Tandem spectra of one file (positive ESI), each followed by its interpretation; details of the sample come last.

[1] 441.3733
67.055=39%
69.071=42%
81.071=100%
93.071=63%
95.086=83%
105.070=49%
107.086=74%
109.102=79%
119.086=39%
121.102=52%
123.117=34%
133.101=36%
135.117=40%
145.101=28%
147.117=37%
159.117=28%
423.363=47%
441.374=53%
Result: Composition C30H49O2+; not identified further. Class: Prenol lipids. (p = 1.00). Collision energy 27.5.
Peak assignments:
  67.055 = C5H7+
  69.071 = C5H9+
  81.071 = C6H9+
  93.071 = C7H9+
  95.086 = C7H11+
  105.070 = C8H9+
  107.086 = C8H11+
  109.102 = C8H13+
  119.086 = C9H11+
  121.102 = C9H13+
  123.117 = C9H15+
  133.101 = C10H13+
  135.117 = C10H15+
  145.101 = C11H13+
  147.117 = C11H15+
  159.117 = C12H15+
  423.363 = C30H47O+
  441.374 = C30H49O2+ (precursor)
Structure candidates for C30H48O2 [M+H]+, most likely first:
  allobetulone, CC1(C)CCC23CCC4(C)C(CCC5C6(C)CCC(=O)C(C)(C)C6CCC54C)C2C1OC3 0.08
  Betulinaldehyde, C=C(C)C1CCC2(C=O)CCC3(C)C(CCC4C5(C)CCC(O)C(C)(C)C5CCC43C)C12 0.04
  CC1(C)CCC23CCC4(C)C(CCC5C6(C)C(=O)CCC(C)(C)C6CCC54C)C2C1OC3 0.04
  C=C(C=O)C1CCC2(C)CCC3(C)C(CCC4C5(C)CCC(O)C(C)(C)C5CCC43C)C12 0.03
  none of these 0.81

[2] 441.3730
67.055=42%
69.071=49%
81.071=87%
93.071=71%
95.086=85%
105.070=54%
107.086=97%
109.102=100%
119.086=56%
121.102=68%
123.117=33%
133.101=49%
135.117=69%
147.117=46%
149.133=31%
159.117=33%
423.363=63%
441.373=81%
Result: Composition C30H49O2+; not identified further. (p = 1.00). Collision energy 27.5.
Peak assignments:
  67.055 = C5H7+
  69.071 = C5H9+
  81.071 = C6H9+
  93.071 = C7H9+
  95.086 = C7H11+
  105.070 = C8H9+
  107.086 = C8H11+
  109.102 = C8H13+
  119.086 = C9H11+
  121.102 = C9H13+
  123.117 = C9H15+
  133.101 = C10H13+
  135.117 = C10H15+
  147.117 = C11H15+
  149.133 = C11H17+
  159.117 = C12H15+
  423.363 = C30H47O+
  441.373 = C30H49O2+ (precursor)
Structure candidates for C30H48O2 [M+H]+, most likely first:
  allobetulone, CC1(C)CCC23CCC4(C)C(CCC5C6(C)CCC(=O)C(C)(C)C6CCC54C)C2C1OC3 0.08
  Betulinaldehyde, C=C(C)C1CCC2(C=O)CCC3(C)C(CCC4C5(C)CCC(O)C(C)(C)C5CCC43C)C12 0.04
  CC1(C)CCC23CCC4(C)C(CCC5C6(C)C(=O)CCC(C)(C)C6CCC54C)C2C1OC3 0.04
  C=C(C=O)C1CCC2(C)CCC3(C)C(CCC4C5(C)CCC(O)C(C)(C)C5CCC43C)C12 0.03
  none of these 0.81

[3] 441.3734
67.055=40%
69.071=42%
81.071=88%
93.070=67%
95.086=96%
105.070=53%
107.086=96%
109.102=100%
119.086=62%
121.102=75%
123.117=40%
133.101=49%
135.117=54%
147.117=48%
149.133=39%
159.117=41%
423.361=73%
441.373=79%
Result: Composition C30H49O2+; not identified further. Class: Prenol lipids. (p = 1.00). Collision energy 27.5.
Peak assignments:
  67.055 = C5H7+
  69.071 = C5H9+
  81.071 = C6H9+
  93.070 = C7H9+
  95.086 = C7H11+
  105.070 = C8H9+
  107.086 = C8H11+
  109.102 = C8H13+
  119.086 = C9H11+
  121.102 = C9H13+
  123.117 = C9H15+
  133.101 = C10H13+
  135.117 = C10H15+
  147.117 = C11H15+
  149.133 = C11H17+
  159.117 = C12H15+
  441.373 = C30H49O2+ (precursor)
Structure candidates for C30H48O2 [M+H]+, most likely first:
  allobetulone, CC1(C)CCC23CCC4(C)C(CCC5C6(C)CCC(=O)C(C)(C)C6CCC54C)C2C1OC3 0.08
  Betulinaldehyde, C=C(C)C1CCC2(C=O)CCC3(C)C(CCC4C5(C)CCC(O)C(C)(C)C5CCC43C)C12 0.04
  CC1(C)CCC23CCC4(C)C(CCC5C6(C)C(=O)CCC(C)(C)C6CCC54C)C2C1OC3 0.04
  C=C(C=O)C1CCC2(C)CCC3(C)C(CCC4C5(C)CCC(O)C(C)(C)C5CCC43C)C12 0.03
  none of these 0.81

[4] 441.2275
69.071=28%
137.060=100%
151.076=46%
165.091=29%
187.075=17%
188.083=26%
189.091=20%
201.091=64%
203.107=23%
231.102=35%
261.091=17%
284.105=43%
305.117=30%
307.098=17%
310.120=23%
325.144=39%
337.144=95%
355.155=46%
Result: C26H33O6+; most likely C26H32O6 as [M+H]+. No structure assigned. Class: Furanoid lignans. (p = 0.93). Collision energy 27.5.
Peak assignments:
  69.071 = C5H9+
  137.060 = C8H9O2+
  151.076 = C9H11O2+
  165.091 = C10H13O2+
  187.075 = C12H11O2+
  188.083 = C12H12O2+•
  189.091 = C12H13O2+
  201.091 = C13H13O2+
  203.107 = C13H15O2+
  231.102 = C14H15O3+
  284.105 = C17H16O4+•
  310.120 = C19H18O4+•
  325.144 = C20H21O4+
  337.144 = C21H21O4+
  355.155 = C21H23O5+

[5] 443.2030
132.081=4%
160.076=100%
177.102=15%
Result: Not annotated. Collision energy 27.5.

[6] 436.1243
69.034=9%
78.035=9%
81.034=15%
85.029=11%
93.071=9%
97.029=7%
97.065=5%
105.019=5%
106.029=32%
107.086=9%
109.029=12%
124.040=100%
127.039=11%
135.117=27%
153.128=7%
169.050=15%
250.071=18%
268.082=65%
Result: Composition C20H22NO10+; not identified further. (p = 0.97). Collision energy 27.5.
Peak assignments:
  69.034 = C4H5O+
  78.035 = C5H4N+
  81.034 = C5H5O+
  85.029 = C4H5O2+
  93.071 = C7H9+
  97.029 = C5H5O2+
  97.065 = C6H9O+
  105.019 = C3H5O4+
  106.029 = C6H4NO+
  107.086 = C8H11+
  109.029 = C6H5O2+
  124.040 = C6H6NO2+
  127.039 = C6H7O3+
  135.117 = C10H15+
  153.128 = C10H17O+
  169.050 = C8H9O4+
  250.071 = C12H12NO5+
  268.082 = C12H14NO6+

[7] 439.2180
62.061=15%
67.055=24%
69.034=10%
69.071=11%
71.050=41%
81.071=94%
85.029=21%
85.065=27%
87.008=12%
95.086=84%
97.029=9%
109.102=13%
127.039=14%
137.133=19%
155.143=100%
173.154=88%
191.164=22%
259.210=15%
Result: C19H35O11+; most likely C19H34O11 as [M+H]+. No structure assigned. (p = 0.97). Collision energy 27.5.
Peak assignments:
  67.055 = C5H7+
  69.034 = C4H5O+
  69.071 = C5H9+
  71.050 = C4H7O+
  81.071 = C6H9+
  85.029 = C4H5O2+
  85.065 = C5H9O+
  87.008 = C3H3O3+
  95.086 = C7H11+
  97.029 = C5H5O2+
  109.102 = C8H13+
  127.039 = C6H7O3+
  137.133 = C10H17+
  155.143 = C10H19O+
  173.154 = C10H21O2+
  191.164 = C10H23O3+

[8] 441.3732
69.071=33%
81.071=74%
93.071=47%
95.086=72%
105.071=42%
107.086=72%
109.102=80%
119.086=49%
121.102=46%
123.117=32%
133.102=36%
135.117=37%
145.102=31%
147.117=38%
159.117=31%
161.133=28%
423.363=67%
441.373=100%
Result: Composition C30H49O2+; not identified further. Class: Prenol lipids. (p = 1.00). Collision energy 27.5.
Peak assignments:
  69.071 = C5H9+
  81.071 = C6H9+
  93.071 = C7H9+
  95.086 = C7H11+
  105.071 = C8H9+
  107.086 = C8H11+
  109.102 = C8H13+
  119.086 = C9H11+
  121.102 = C9H13+
  123.117 = C9H15+
  133.102 = C10H13+
  135.117 = C10H15+
  145.102 = C11H13+
  147.117 = C11H15+
  159.117 = C12H15+
  161.133 = C12H17+
  423.363 = C30H47O+
  441.373 = C30H49O2+ (precursor)
Structure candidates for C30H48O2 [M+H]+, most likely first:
  allobetulone, CC1(C)CCC23CCC4(C)C(CCC5C6(C)CCC(=O)C(C)(C)C6CCC54C)C2C1OC3 0.08
  Betulinaldehyde, C=C(C)C1CCC2(C=O)CCC3(C)C(CCC4C5(C)CCC(O)C(C)(C)C5CCC43C)C12 0.04
  CC1(C)CCC23CCC4(C)C(CCC5C6(C)C(=O)CCC(C)(C)C6CCC54C)C2C1OC3 0.04
  C=C(C=O)C1CCC2(C)CCC3(C)C(CCC4C5(C)CCC(O)C(C)(C)C5CCC43C)C12 0.03
  none of these 0.81

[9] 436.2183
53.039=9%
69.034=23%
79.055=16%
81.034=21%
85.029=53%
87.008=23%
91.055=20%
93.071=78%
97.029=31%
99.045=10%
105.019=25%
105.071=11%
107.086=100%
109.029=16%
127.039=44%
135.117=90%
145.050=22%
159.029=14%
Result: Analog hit: 2-[(2E)-4-hydroxy-3,7-dimethylocta-2,6-dienoxy]-6-(hydroxymethyl)oxane-3,4,5-triol | CC(C)=CCC(O)C(C)=CCOC1OC(CO)C(O)C(O)C1O | [M+NH4]+ | delta +86.0004 | +C3H2O3. Formula C19H30O10, [M+NH4]+. The scaffold is a hypothesis. Collision energy 27.5.
Peak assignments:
  53.039 = C4H5+
  69.034 = C4H5O+
  79.055 = C6H7+
  81.034 = C5H5O+
  85.029 = C4H5O2+
  91.055 = C7H7+
  93.071 = C7H9+
  97.029 = C5H5O2+
  105.071 = C8H9+
  107.086 = C8H11+
  109.029 = C6H5O2+
  127.039 = C6H7O3+
  135.117 = C10H15+
  145.050 = C6H9O4+
  159.029 = C6H7O5+

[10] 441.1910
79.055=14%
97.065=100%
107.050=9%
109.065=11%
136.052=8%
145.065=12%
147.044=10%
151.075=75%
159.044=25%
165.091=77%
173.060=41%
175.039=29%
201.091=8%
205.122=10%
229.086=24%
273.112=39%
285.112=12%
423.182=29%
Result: Ion formula probably C25H29O7+. (p = 0.88). Collision energy 27.5.
Peak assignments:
  79.055 = C6H7+
  97.065 = C6H9O+
  107.050 = C7H7O+
  109.065 = C7H9O+
  145.065 = C10H9O+
  147.044 = C9H7O2+
  151.075 = C9H11O2+
  159.044 = C10H7O2+
  165.091 = C10H13O2+
  173.060 = C11H9O2+
  175.039 = C10H7O3+
  201.091 = C13H13O2+
  205.122 = C13H17O2+
  229.086 = C14H13O3+
  273.112 = C16H17O4+
  285.112 = C17H17O4+
  423.182 = C25H27O6+

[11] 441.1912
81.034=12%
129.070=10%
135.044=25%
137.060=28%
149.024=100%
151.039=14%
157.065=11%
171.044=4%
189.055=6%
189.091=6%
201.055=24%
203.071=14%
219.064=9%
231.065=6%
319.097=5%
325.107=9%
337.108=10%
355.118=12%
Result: C25H29O7+; most likely C25H28O7 as [M+H]+. No structure assigned. Class: Furanoid lignans. (p = 0.98). Collision energy 27.5.
Peak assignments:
  81.034 = C5H5O+
  129.070 = C10H9+
  135.044 = C8H7O2+
  137.060 = C8H9O2+
  149.024 = C8H5O3+
  151.039 = C8H7O3+
  157.065 = C11H9O+
  189.055 = C11H9O3+
  189.091 = C12H13O2+
  201.055 = C12H9O3+
  203.071 = C12H11O3+
  325.107 = C19H17O5+
  337.108 = C20H17O5+
  355.118 = C20H19O6+
Structure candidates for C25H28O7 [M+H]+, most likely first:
  COc1cc(C2OCC3C(c4ccc5c(c4)OCO5)OCC23)ccc1OOCC=C(C)C 0.07
  COc1cc(C2OCC(C(=O)c3ccc4c(c3)OCO4)C2CO)ccc1OCC=C(C)C (in silico) 0.03
  none of these 0.90

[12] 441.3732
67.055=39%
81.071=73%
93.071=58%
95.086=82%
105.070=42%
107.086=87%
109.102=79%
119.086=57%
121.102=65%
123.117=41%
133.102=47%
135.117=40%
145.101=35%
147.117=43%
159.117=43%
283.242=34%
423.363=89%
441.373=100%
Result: Composition C30H49O2+; not identified further. Class: Prenol lipids. (p = 1.00). Collision energy 27.5.
Peak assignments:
  67.055 = C5H7+
  81.071 = C6H9+
  93.071 = C7H9+
  95.086 = C7H11+
  105.070 = C8H9+
  107.086 = C8H11+
  109.102 = C8H13+
  119.086 = C9H11+
  121.102 = C9H13+
  123.117 = C9H15+
  133.102 = C10H13+
  135.117 = C10H15+
  145.101 = C11H13+
  147.117 = C11H15+
  159.117 = C12H15+
  283.242 = C21H31+
  423.363 = C30H47O+
  441.373 = C30H49O2+ (precursor)

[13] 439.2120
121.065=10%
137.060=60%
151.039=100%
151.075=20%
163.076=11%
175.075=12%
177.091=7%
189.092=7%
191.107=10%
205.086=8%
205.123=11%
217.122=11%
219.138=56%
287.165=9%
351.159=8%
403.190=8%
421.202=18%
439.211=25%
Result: Composition C26H31O6+; not identified further. (p = 0.99). Collision energy 27.5.
Peak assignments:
  121.065 = C8H9O+
  137.060 = C8H9O2+
  151.039 = C8H7O3+
  151.075 = C9H11O2+
  163.076 = C10H11O2+
  175.075 = C11H11O2+
  177.091 = C11H13O2+
  189.092 = C12H13O2+
  191.107 = C12H15O2+
  205.086 = C12H13O3+
  205.123 = C13H17O2+
  217.122 = C14H17O2+
  219.138 = C14H19O2+
  287.165 = C18H23O3+
  351.159 = C22H23O4+
  403.190 = C26H27O4+
  421.202 = C26H29O5+
  439.211 = C26H31O6+ (precursor)

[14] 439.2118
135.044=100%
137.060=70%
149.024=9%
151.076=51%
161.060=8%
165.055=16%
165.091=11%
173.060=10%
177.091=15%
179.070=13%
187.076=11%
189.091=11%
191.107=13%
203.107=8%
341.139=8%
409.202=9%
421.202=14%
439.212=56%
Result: Composition C26H31O6+; not identified further. (p = 0.99). Collision energy 27.5.
Peak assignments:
  135.044 = C8H7O2+
  137.060 = C8H9O2+
  149.024 = C8H5O3+
  151.076 = C9H11O2+
  161.060 = C10H9O2+
  165.055 = C9H9O3+
  165.091 = C10H13O2+
  173.060 = C11H9O2+
  177.091 = C11H13O2+
  179.070 = C10H11O3+
  187.076 = C12H11O2+
  189.091 = C12H13O2+
  191.107 = C12H15O2+
  203.107 = C13H15O2+
  341.139 = C20H21O5+
  409.202 = C25H29O5+
  421.202 = C26H29O5+
  439.212 = C26H31O6+ (precursor)

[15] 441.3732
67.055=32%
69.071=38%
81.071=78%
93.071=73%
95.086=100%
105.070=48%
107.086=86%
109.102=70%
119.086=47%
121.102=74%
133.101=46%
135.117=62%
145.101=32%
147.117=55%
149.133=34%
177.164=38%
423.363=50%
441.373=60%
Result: Composition C30H49O2+; not identified further. Class: Prenol lipids. (p = 1.00). Collision energy 27.5.
Peak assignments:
  67.055 = C5H7+
  69.071 = C5H9+
  81.071 = C6H9+
  93.071 = C7H9+
  95.086 = C7H11+
  105.070 = C8H9+
  107.086 = C8H11+
  109.102 = C8H13+
  119.086 = C9H11+
  121.102 = C9H13+
  133.101 = C10H13+
  135.117 = C10H15+
  145.101 = C11H13+
  147.117 = C11H15+
  149.133 = C11H17+
  177.164 = C13H21+
  423.363 = C30H47O+
  441.373 = C30H49O2+ (precursor)
Structure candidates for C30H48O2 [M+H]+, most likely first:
  allobetulone, CC1(C)CCC23CCC4(C)C(CCC5C6(C)CCC(=O)C(C)(C)C6CCC54C)C2C1OC3 0.08
  Betulinaldehyde, C=C(C)C1CCC2(C=O)CCC3(C)C(CCC4C5(C)CCC(O)C(C)(C)C5CCC43C)C12 0.04
  CC1(C)CCC23CCC4(C)C(CCC5C6(C)C(=O)CCC(C)(C)C6CCC54C)C2C1OC3 0.04
  C=C(C=O)C1CCC2(C)CCC3(C)C(CCC4C5(C)CCC(O)C(C)(C)C5CCC43C)C12 0.03
  none of these 0.81

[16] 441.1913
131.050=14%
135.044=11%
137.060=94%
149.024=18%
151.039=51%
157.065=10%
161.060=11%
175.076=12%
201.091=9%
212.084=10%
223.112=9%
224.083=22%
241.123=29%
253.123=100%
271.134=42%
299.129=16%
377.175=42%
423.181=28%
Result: Composition C25H29O7+; not identified further. (p = 0.99). Collision energy 27.5.
Peak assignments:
  131.050 = C9H7O+
  135.044 = C8H7O2+
  137.060 = C8H9O2+
  149.024 = C8H5O3+
  151.039 = C8H7O3+
  157.065 = C11H9O+
  161.060 = C10H9O2+
  175.076 = C11H11O2+
  201.091 = C13H13O2+
  212.084 = C14H12O2+•
  223.112 = C16H15O+
  224.083 = C15H12O2+•
  241.123 = C16H17O2+
  253.123 = C17H17O2+
  271.134 = C17H19O3+
  299.129 = C18H19O4+
  377.175 = C24H25O4+
  423.181 = C25H27O6+

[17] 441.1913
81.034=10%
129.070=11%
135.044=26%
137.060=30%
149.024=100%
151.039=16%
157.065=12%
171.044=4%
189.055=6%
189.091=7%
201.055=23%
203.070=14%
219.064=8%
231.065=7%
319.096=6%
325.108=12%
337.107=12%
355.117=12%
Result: C25H29O7+; most likely C25H28O7 as [M+H]+. No structure assigned. (p = 0.98). Collision energy 27.5.
Peak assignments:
  81.034 = C5H5O+
  129.070 = C10H9+
  135.044 = C8H7O2+
  137.060 = C8H9O2+
  149.024 = C8H5O3+
  151.039 = C8H7O3+
  157.065 = C11H9O+
  171.044 = C11H7O2+
  189.055 = C11H9O3+
  189.091 = C12H13O2+
  201.055 = C12H9O3+
  203.070 = C12H11O3+
  231.065 = C13H11O4+
  325.108 = C19H17O5+
  337.107 = C20H17O5+
  355.117 = C20H19O6+
Structure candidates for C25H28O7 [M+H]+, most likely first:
  COc1cc(C2OCC3C(c4ccc5c(c4)OCO5)OCC23)ccc1OOCC=C(C)C 0.07
  COc1cc(C2OCC(C(=O)c3ccc4c(c3)OCO4)C2CO)ccc1OCC=C(C)C (in silico) 0.03
  none of these 0.90

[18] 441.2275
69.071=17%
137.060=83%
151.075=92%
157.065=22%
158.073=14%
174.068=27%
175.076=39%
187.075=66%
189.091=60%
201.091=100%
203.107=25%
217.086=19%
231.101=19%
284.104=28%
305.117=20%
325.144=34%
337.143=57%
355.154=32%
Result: Composition C26H33O6+; not identified further. Class: Furanoid lignans. (p = 1.00). Collision energy 27.5.
Peak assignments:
  69.071 = C5H9+
  137.060 = C8H9O2+
  151.075 = C9H11O2+
  157.065 = C11H9O+
  158.073 = C11H10O+•
  174.068 = C11H10O2+•
  175.076 = C11H11O2+
  187.075 = C12H11O2+
  189.091 = C12H13O2+
  201.091 = C13H13O2+
  203.107 = C13H15O2+
  217.086 = C13H13O3+
  231.101 = C14H15O3+
  325.144 = C20H21O4+
  337.143 = C21H21O4+
  355.154 = C21H23O5+

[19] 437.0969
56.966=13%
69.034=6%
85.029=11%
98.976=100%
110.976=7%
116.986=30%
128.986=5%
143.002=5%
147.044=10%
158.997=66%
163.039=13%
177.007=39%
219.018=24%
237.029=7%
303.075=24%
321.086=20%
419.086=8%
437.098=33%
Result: No confident match or formula. Collision energy 27.5.

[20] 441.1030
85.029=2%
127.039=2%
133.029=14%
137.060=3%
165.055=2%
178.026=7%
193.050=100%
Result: C19H21O12+; most likely C19H20O12 as [M+H]+. No structure assigned. (p = 0.98). Collision energy 27.5.
Peak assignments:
  133.029 = C8H5O2+
  193.050 = C10H9O4+

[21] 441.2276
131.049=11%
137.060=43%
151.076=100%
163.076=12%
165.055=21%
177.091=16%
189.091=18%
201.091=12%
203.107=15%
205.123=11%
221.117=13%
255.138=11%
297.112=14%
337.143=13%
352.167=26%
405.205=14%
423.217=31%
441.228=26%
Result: Composition C26H33O6+; not identified further. Class: Furanoid lignans. (p = 1.00). Collision energy 27.5.
Peak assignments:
  131.049 = C9H7O+
  137.060 = C8H9O2+
  151.076 = C9H11O2+
  163.076 = C10H11O2+
  165.055 = C9H9O3+
  177.091 = C11H13O2+
  189.091 = C12H13O2+
  201.091 = C13H13O2+
  203.107 = C13H15O2+
  205.123 = C13H17O2+
  221.117 = C13H17O3+
  255.138 = C17H19O2+
  297.112 = C18H17O4+
  337.143 = C21H21O4+
  352.167 = C22H24O4+•
  423.217 = C26H31O5+
  441.228 = C26H33O6+ (precursor)

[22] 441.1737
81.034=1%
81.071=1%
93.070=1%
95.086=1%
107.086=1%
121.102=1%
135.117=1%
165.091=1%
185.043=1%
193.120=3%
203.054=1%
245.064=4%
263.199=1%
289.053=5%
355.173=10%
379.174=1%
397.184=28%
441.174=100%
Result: C19H30NaO10+; most likely C19H30O10 as [M+Na]+. No structure assigned. (p = 0.95). Collision energy 27.5.
Peak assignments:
  81.071 = C6H9+
  93.070 = C7H9+
  193.120 = C10H18NaO2+
  203.054 = C6H12NaO6+
  245.064 = C8H14NaO7+
  289.053 = C9H14NaO9+
  355.173 = C16H28NaO7+
  397.184 = C18H30NaO8+
  441.174 = C19H30NaO10+ (precursor)

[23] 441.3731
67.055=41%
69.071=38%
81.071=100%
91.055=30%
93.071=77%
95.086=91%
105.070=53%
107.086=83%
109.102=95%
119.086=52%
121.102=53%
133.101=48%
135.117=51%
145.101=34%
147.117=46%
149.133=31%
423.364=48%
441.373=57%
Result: Composition C30H49O2+; not identified further. Class: Prenol lipids. (p = 1.00). Collision energy 27.5.
Peak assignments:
  67.055 = C5H7+
  69.071 = C5H9+
  81.071 = C6H9+
  91.055 = C7H7+
  93.071 = C7H9+
  95.086 = C7H11+
  105.070 = C8H9+
  107.086 = C8H11+
  109.102 = C8H13+
  119.086 = C9H11+
  121.102 = C9H13+
  133.101 = C10H13+
  135.117 = C10H15+
  145.101 = C11H13+
  147.117 = C11H15+
  149.133 = C11H17+
  423.364 = C30H47O+
  441.373 = C30H49O2+ (precursor)
Structure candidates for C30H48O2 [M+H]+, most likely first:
  allobetulone, CC1(C)CCC23CCC4(C)C(CCC5C6(C)CCC(=O)C(C)(C)C6CCC54C)C2C1OC3 0.08
  Betulinaldehyde, C=C(C)C1CCC2(C=O)CCC3(C)C(CCC4C5(C)CCC(O)C(C)(C)C5CCC43C)C12 0.04
  CC1(C)CCC23CCC4(C)C(CCC5C6(C)C(=O)CCC(C)(C)C6CCC54C)C2C1OC3 0.04
  C=C(C=O)C1CCC2(C)CCC3(C)C(CCC4C5(C)CCC(O)C(C)(C)C5CCC43C)C12 0.03
  none of these 0.81

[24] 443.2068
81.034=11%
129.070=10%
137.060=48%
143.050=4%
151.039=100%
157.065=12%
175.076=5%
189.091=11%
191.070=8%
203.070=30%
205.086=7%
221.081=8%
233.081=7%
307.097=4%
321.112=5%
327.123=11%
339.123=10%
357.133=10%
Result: Composition C25H31O7+; not identified further. (p = 0.96). Collision energy 27.5.
Peak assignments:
  81.034 = C5H5O+
  129.070 = C10H9+
  137.060 = C8H9O2+
  151.039 = C8H7O3+
  157.065 = C11H9O+
  175.076 = C11H11O2+
  189.091 = C12H13O2+
  191.070 = C11H11O3+
  203.070 = C12H11O3+
  205.086 = C12H13O3+
  221.081 = C12H13O4+
  233.081 = C13H13O4+
  327.123 = C19H19O5+
  339.123 = C20H19O5+
  357.133 = C20H21O6+

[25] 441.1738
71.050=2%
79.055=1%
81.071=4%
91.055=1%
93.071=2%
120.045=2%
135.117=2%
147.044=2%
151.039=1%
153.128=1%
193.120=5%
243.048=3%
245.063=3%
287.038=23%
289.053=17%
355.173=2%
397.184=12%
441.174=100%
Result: C19H30NaO10+; most likely C19H30O10 as [M+Na]+. No structure assigned. (p = 0.94). Collision energy 27.5.
Peak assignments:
  71.050 = C4H7O+
  79.055 = C6H7+
  81.071 = C6H9+
  91.055 = C7H7+
  93.071 = C7H9+
  135.117 = C10H15+
  147.044 = C9H7O2+
  151.039 = C8H7O3+
  153.128 = C10H17O+
  193.120 = C10H18NaO2+
  243.048 = C8H12NaO7+
  287.038 = C9H12NaO9+
  289.053 = C9H14NaO9+
  355.173 = C16H28NaO7+
  397.184 = C18H30NaO8+
  441.174 = C19H30NaO10+ (precursor)

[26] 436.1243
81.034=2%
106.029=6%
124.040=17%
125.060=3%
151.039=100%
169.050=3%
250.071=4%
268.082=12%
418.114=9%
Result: Composition C20H22NO10+; not identified further. (p = 0.99). Collision energy 27.5.
Peak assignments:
  106.029 = C6H4NO+
  124.040 = C6H6NO2+
  151.039 = C8H7O3+
  268.082 = C12H14NO6+
  418.114 = C20H20NO9+

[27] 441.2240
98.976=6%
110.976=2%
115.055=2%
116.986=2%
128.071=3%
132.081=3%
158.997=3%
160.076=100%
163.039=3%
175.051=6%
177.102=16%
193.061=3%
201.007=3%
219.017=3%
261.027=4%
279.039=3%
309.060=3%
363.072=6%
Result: Not annotated. Collision energy 27.5.

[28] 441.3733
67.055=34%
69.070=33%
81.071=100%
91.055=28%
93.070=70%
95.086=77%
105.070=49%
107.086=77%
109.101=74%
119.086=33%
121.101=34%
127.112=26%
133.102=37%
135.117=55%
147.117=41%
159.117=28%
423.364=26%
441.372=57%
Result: Composition C30H49O2+; not identified further. (p = 1.00). Collision energy 27.5.
Peak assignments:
  67.055 = C5H7+
  69.070 = C5H9+
  81.071 = C6H9+
  91.055 = C7H7+
  93.070 = C7H9+
  95.086 = C7H11+
  105.070 = C8H9+
  107.086 = C8H11+
  109.101 = C8H13+
  119.086 = C9H11+
  121.101 = C9H13+
  127.112 = C8H15O+
  133.102 = C10H13+
  135.117 = C10H15+
  147.117 = C11H15+
  159.117 = C12H15+
  423.364 = C30H47O+
  441.372 = C30H49O2+ (precursor)

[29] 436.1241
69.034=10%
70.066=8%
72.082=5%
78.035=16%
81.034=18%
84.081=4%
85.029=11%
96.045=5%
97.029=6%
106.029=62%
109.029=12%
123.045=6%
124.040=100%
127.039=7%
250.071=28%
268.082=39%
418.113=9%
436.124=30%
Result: Composition C20H22NO10+; not identified further. (p = 0.97). Collision energy 27.5.
Peak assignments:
  69.034 = C4H5O+
  70.066 = C4H8N+
  72.082 = C4H10N+
  78.035 = C5H4N+
  81.034 = C5H5O+
  84.081 = C5H10N+
  85.029 = C4H5O2+
  96.045 = C5H6NO+
  97.029 = C5H5O2+
  106.029 = C6H4NO+
  109.029 = C6H5O2+
  123.045 = C7H7O2+
  124.040 = C6H6NO2+
  127.039 = C6H7O3+
  250.071 = C12H12NO5+
  268.082 = C12H14NO6+
  418.113 = C20H20NO9+
  436.124 = C20H22NO10+ (precursor)

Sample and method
Organism listed for the study: Zanthoxylum armatum
Acquired on: Q Exactive
Data set: Reference metabolome of Zanthoxylum armatum, several tissues, redundant spectra removed
